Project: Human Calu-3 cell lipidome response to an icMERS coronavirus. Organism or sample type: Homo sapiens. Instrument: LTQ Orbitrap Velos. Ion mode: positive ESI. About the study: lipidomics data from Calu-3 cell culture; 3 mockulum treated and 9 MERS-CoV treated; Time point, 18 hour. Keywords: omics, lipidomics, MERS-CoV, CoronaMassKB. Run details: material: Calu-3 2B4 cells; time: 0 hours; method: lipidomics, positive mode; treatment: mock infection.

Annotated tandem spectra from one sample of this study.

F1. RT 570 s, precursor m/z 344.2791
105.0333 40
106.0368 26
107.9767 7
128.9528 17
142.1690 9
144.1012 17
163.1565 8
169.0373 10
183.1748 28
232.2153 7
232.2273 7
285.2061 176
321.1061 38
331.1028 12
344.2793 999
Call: The ion is C19H38NO4+.
Fragment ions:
105.0333 = C7H5O+
144.1012 = C7H14NO2+
183.1748 = C12H23O+
232.2273 = C13H30NO2+
285.2061 = C16H29O4+ loss of C3H9N
344.2793 = C19H38NO4+ precursor

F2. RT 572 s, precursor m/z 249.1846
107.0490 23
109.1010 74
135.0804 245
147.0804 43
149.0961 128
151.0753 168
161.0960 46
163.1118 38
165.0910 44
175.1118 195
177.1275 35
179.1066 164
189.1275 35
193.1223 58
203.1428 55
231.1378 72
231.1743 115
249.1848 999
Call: The ion is C16H25O2+.
Fragment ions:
107.0490 = C7H7O+
109.1010 = C8H13+
135.0804 = C9H11O+
147.0804 = C10H11O+
149.0961 = C10H13O+
151.0753 = C9H11O2+ loss of C7H14
161.0960 = C11H13O+ loss of C5H12O
163.1118 = C11H15O+ loss of C5H10O
165.0910 = C10H13O2+ loss of C6H12
175.1118 = C12H15O+ loss of C4H10O
177.1275 = C12H17O+ loss of C4H8O
179.1066 = C11H15O2+ loss of C5H10
189.1275 = C13H17O+ loss of C3H8O
193.1223 = C12H17O2+ loss of C4H8
203.1428 = C14H19O+ loss of C2H6O
231.1743 = C16H23O+ loss of H2O
249.1848 = C16H25O2+ precursor

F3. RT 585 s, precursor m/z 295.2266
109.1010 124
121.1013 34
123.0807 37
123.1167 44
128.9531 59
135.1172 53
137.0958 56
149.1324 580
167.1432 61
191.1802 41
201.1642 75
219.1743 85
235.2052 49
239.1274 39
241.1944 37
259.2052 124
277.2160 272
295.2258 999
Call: The ion is C18H31O3+.
Fragment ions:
109.1010 = C8H13+
121.1013 = C9H13+
123.0807 = C8H11O+
123.1167 = C9H15+
135.1172 = C10H15+
137.0958 = C9H13O+
149.1324 = C11H17+
167.1432 = C11H19O+
191.1802 = C14H23+
201.1642 = C15H21+ loss of C3H10O3
219.1743 = C15H23O+ loss of C3H8O2
235.2052 = C16H27O+ loss of C2H4O2
241.1944 = C18H25+ loss of 3 H2O
259.2052 = C18H27O+ loss of 2 H2O
277.2160 = C18H29O2+ loss of H2O
295.2258 = C18H31O3+ precursor

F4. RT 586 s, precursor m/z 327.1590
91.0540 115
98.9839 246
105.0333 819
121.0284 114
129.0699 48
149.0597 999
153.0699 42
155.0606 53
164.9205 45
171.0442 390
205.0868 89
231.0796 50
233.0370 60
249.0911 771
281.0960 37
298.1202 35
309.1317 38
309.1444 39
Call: The ion is C20H23O4+.
Fragment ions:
91.0540 = C7H7+
105.0333 = C7H5O+
121.0284 = C7H5O2+
129.0699 = C10H9+
149.0597 = C9H9O2+
153.0699 = C12H9+
171.0442 = C11H7O2+
205.0868 = C12H13O3+
231.0796 = C17H11O+ loss of C3H12O3
249.0911 = C17H13O2+ loss of C3H10O2

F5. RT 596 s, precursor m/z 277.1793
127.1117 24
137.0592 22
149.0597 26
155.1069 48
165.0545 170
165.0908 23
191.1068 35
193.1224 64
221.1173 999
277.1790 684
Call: The ion is C17H25O3+.
Fragment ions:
155.1069 = C9H15O2+
165.0545 = C9H9O3+
193.1224 = C12H17O2+ loss of C5H8O
221.1173 = C13H17O3+ loss of C4H8
277.1790 = C17H25O3+ precursor

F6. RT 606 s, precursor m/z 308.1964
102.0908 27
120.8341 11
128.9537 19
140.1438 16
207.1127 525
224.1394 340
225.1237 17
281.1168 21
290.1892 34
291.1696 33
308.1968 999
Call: Likely formula C16H25N3O3 ([M+H]+, ion C16H26N3O3+).
Fragment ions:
102.0908 = C5H12NO+
207.1127 = C11H15N2O2+
224.1394 = C11H18N3O2+ loss of C5H8O
291.1696 = C16H23N2O3+ loss of NH3
308.1968 = C16H26N3O3+ precursor

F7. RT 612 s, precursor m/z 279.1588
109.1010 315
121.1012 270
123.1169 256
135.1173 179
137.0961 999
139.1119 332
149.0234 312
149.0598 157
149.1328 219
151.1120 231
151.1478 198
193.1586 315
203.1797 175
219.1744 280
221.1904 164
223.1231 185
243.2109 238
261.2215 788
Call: Likely formula C16H22O4 ([M+H]+, ion C16H23O4+).
Fragment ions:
109.1010 = C8H13+
121.1012 = C9H13+
123.1169 = C9H15+
135.1173 = C10H15+
137.0961 = C9H13O+
139.1119 = C9H15O+
149.0234 = C8H5O3+
149.0598 = C9H9O2+
149.1328 = C11H17+
151.1120 = C10H15O+
151.1478 = C11H19+
193.1586 = C13H21O+ loss of C3H2O3
Candidates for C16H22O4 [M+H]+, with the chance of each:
0.11 Dibutyl phthalate, CCCCOC(=O)c1ccccc1C(=O)OCCCC
0.03 Diisobutyl phthalate, CC(C)COC(=O)c1ccccc1C(=O)OCC(C)C
0.86 other

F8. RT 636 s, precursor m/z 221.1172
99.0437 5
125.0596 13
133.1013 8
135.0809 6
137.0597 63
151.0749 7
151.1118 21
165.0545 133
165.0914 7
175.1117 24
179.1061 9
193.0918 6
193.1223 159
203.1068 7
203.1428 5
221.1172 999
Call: The ion is C13H17O3+.
Fragment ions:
125.0596 = C7H9O2+ loss of C6H8O
133.1013 = C10H13+ loss of C3H4O3
137.0597 = C8H9O2+ loss of C5H8O
151.0749 = C9H11O2+ loss of C4H6O
151.1118 = C10H15O+ loss of C3H2O2
165.0545 = C9H9O3+ loss of C4H8
165.0914 = C10H13O2+ loss of C3H4O
175.1117 = C12H15O+ loss of CH2O2
179.1061 = C11H15O2+ loss of C2H2O
193.1223 = C12H17O2+ loss of CO
203.1068 = C13H15O2+ loss of H2O
221.1172 = C13H17O3+ precursor

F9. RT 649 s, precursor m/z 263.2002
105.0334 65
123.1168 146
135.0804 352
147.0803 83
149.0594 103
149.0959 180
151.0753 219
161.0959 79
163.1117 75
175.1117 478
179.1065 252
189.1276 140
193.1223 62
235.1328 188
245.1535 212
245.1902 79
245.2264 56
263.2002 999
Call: The ion is C17H27O2+.
Fragment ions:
105.0334 = C7H5O+
123.1168 = C9H15+
135.0804 = C9H11O+
147.0803 = C10H11O+
149.0594 = C9H9O2+
149.0959 = C10H13O+
151.0753 = C9H11O2+
161.0959 = C11H13O+
163.1117 = C11H15O+
175.1117 = C12H15O+ loss of C5H12O
179.1065 = C11H15O2+ loss of C6H12
189.1276 = C13H17O+ loss of C4H10O
193.1223 = C12H17O2+ loss of C5H10
245.1902 = C17H25O+ loss of H2O
263.2002 = C17H27O2+ precursor

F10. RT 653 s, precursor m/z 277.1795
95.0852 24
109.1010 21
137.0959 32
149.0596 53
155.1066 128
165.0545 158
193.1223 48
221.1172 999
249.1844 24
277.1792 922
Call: The ion is C17H25O3+.
Fragment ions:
149.0596 = C9H9O2+
155.1066 = C9H15O2+
165.0545 = C9H9O3+
193.1223 = C12H17O2+ loss of C5H8O
221.1172 = C13H17O3+ loss of C4H8
277.1792 = C17H25O3+ precursor

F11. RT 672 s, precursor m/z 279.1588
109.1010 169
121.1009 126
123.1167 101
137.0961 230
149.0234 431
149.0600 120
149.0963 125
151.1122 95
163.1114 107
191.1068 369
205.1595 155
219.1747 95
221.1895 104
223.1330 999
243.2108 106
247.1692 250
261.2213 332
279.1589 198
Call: Likely formula C16H22O4 ([M+H]+, ion C16H23O4+). Class: Benzene and substituted derivatives.
Fragment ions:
109.1010 = C8H13+
121.1009 = C9H13+
123.1167 = C9H15+
137.0961 = C9H13O+
149.0234 = C8H5O3+
149.0600 = C9H9O2+
149.0963 = C10H13O+
151.1122 = C10H15O+
163.1114 = C11H15O+
191.1068 = C12H15O2+ loss of C4H8O2
205.1595 = C14H21O+ loss of C2H2O3
223.1330 = C13H19O3+ loss of C3H4O
279.1589 = C16H23O4+ precursor
Candidates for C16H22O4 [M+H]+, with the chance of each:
0.19 Dibutyl phthalate, CCCCOC(=O)c1ccccc1C(=O)OCCCC
0.12 Diisobutyl phthalate, CC(C)COC(=O)c1ccccc1C(=O)OCC(C)C
0.69 other

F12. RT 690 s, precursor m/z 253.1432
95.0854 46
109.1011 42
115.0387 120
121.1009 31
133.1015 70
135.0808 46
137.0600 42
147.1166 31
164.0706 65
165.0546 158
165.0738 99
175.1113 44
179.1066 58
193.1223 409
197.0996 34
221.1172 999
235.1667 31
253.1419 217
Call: Likely formula C14H20O4 ([M+H]+, ion C14H21O4+).
Fragment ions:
95.0854 = C7H11+
109.1011 = C8H13+
115.0387 = C5H7O3+
133.1015 = C10H13+
135.0808 = C9H11O+
137.0600 = C8H9O2+
165.0546 = C9H9O3+ loss of C5H12O
175.1113 = C12H15O+ loss of C2H6O3
179.1066 = C11H15O2+ loss of C3H6O2
193.1223 = C12H17O2+ loss of C2H4O2
221.1172 = C13H17O3+ loss of CH4O
253.1419 = C14H21O4+ precursor
Candidates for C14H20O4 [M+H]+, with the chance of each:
0.09 COC(=O)CCC(=O)C1=C(C)C(=O)CCC1(C)C (in silico)
0.07 COC(=O)C1(C)CC2C(=O)CC1(C)C(=O)C2(C)C
0.84 other

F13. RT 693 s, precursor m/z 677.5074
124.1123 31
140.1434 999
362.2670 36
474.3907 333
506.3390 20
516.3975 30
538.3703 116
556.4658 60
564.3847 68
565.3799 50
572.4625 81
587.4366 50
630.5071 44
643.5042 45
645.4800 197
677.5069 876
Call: No annotation.

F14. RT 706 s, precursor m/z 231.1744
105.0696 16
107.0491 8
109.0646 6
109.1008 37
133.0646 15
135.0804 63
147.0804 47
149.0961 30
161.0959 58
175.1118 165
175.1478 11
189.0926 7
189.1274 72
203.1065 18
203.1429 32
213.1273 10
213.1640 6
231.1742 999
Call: The ion is C16H23O+.
Fragment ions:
105.0696 = C8H9+
107.0491 = C7H7O+
109.1008 = C8H13+
133.0646 = C9H9O+ loss of C7H14
135.0804 = C9H11O+ loss of C7H12
147.0804 = C10H11O+ loss of C6H12
149.0961 = C10H13O+ loss of C6H10
161.0959 = C11H13O+ loss of C5H10
175.1118 = C12H15O+ loss of C4H8
175.1478 = C13H19+ loss of C3H4O
189.1274 = C13H17O+ loss of C3H6
203.1429 = C14H19O+ loss of C2H4
231.1742 = C16H23O+ precursor

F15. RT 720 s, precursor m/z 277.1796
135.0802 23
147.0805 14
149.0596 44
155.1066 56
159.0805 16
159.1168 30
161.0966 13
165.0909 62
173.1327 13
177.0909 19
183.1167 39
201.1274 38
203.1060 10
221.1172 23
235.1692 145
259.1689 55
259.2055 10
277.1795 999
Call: The ion is C17H25O3+.
Fragment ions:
135.0802 = C9H11O+
147.0805 = C10H11O+
149.0596 = C9H9O2+
155.1066 = C9H15O2+
159.0805 = C11H11O+
159.1168 = C12H15+
161.0966 = C11H13O+
165.0909 = C10H13O2+
173.1327 = C13H17+
177.0909 = C11H13O2+
183.1167 = C14H15+ loss of C3H10O3
201.1274 = C14H17O+ loss of C3H8O2
203.1060 = C13H15O2+ loss of C4H10O
221.1172 = C13H17O3+ loss of C4H8
235.1692 = C15H23O2+ loss of C2H2O
259.1689 = C17H23O2+ loss of H2O
277.1795 = C17H25O3+ precursor

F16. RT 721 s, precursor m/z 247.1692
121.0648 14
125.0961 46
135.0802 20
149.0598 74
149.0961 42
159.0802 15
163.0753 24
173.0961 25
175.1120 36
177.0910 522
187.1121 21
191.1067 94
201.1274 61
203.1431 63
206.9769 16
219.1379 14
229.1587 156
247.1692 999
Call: The ion is C16H23O2+.
Fragment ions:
125.0961 = C8H13O+
149.0598 = C9H9O2+ loss of C7H14
149.0961 = C10H13O+ loss of C6H10O
163.0753 = C10H11O2+ loss of C6H12
173.0961 = C12H13O+ loss of C4H10O
175.1120 = C12H15O+ loss of C4H8O
177.0910 = C11H13O2+ loss of C5H10
191.1067 = C12H15O2+ loss of C4H8
201.1274 = C14H17O+ loss of C2H6O
203.1431 = C14H19O+ loss of C2H4O
229.1587 = C16H21O+ loss of H2O
247.1692 = C16H23O2+ precursor

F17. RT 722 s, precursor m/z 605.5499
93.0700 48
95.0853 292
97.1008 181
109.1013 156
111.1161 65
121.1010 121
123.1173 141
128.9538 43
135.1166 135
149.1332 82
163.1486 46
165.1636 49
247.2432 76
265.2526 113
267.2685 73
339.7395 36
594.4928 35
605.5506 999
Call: Likely formula C39H74O5 ([M+H-H2O]+, ion C39H73O4+). Class: Glycerolipids.
Fragment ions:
93.0700 = C7H9+
95.0853 = C7H11+
97.1008 = C7H13+
109.1013 = C8H13+
111.1161 = C8H15+
121.1010 = C9H13+
123.1173 = C9H15+
135.1166 = C10H15+
149.1332 = C11H17+
163.1486 = C12H19+
165.1636 = C12H21+
265.2526 = C18H33O+
267.2685 = C18H35O+
605.5506 = C39H73O4+ precursor

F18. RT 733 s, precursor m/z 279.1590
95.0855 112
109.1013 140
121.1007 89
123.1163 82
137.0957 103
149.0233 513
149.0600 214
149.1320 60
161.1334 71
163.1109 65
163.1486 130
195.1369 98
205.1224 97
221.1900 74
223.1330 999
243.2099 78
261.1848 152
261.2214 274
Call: Likely formula C16H22O4 ([M+H]+, ion C16H23O4+). Class: Benzene and substituted derivatives.
Fragment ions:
95.0855 = C7H11+
109.1013 = C8H13+
121.1007 = C9H13+
123.1163 = C9H15+
137.0957 = C9H13O+
149.0233 = C8H5O3+
149.0600 = C9H9O2+
149.1320 = C11H17+
161.1334 = C12H17+
163.1109 = C11H15O+
163.1486 = C12H19+
195.1369 = C12H19O2+ loss of C4H4O2
205.1224 = C13H17O2+ loss of C3H6O2
223.1330 = C13H19O3+ loss of C3H4O
Candidates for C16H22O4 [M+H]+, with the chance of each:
0.15 Dibutyl phthalate, CCCCOC(=O)c1ccccc1C(=O)OCCCC
0.08 Diisobutyl phthalate, CC(C)COC(=O)c1ccccc1C(=O)OCC(C)C
0.03 MEHP, CCCCC(CC)COC(=O)c1ccccc1C(=O)O
0.74 other

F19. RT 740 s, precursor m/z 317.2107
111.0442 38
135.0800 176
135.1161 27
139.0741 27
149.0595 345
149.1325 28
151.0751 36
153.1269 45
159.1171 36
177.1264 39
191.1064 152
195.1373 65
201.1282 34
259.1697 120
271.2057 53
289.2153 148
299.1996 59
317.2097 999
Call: The ion is C20H29O3+.
Fragment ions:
111.0442 = C6H7O2+
135.0800 = C9H11O+
135.1161 = C10H15+
149.0595 = C9H9O2+
149.1325 = C11H17+
151.0751 = C9H11O2+
153.1269 = C10H17O+
159.1171 = C12H15+
177.1264 = C12H17O+
191.1064 = C12H15O2+
195.1373 = C12H19O2+
201.1282 = C14H17O+
259.1697 = C17H23O2+ loss of C3H6O
271.2057 = C19H27O+ loss of CH2O2
289.2153 = C19H29O2+ loss of CO
299.1996 = C20H27O2+ loss of H2O
317.2097 = C20H29O3+ precursor

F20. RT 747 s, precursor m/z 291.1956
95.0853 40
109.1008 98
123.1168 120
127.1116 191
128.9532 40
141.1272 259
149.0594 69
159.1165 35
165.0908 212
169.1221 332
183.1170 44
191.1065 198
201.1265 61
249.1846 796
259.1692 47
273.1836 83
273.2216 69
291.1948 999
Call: The ion is C18H27O3+.
Fragment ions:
95.0853 = C7H11+
109.1008 = C8H13+
123.1168 = C9H15+
127.1116 = C8H15O+
141.1272 = C9H17O+
149.0594 = C9H9O2+
159.1165 = C12H15+
165.0908 = C10H13O2+
169.1221 = C10H17O2+
191.1065 = C12H15O2+
201.1265 = C14H17O+ loss of C4H10O2
249.1846 = C16H25O2+ loss of C2H2O
259.1692 = C17H23O2+ loss of CH4O
291.1948 = C18H27O3+ precursor
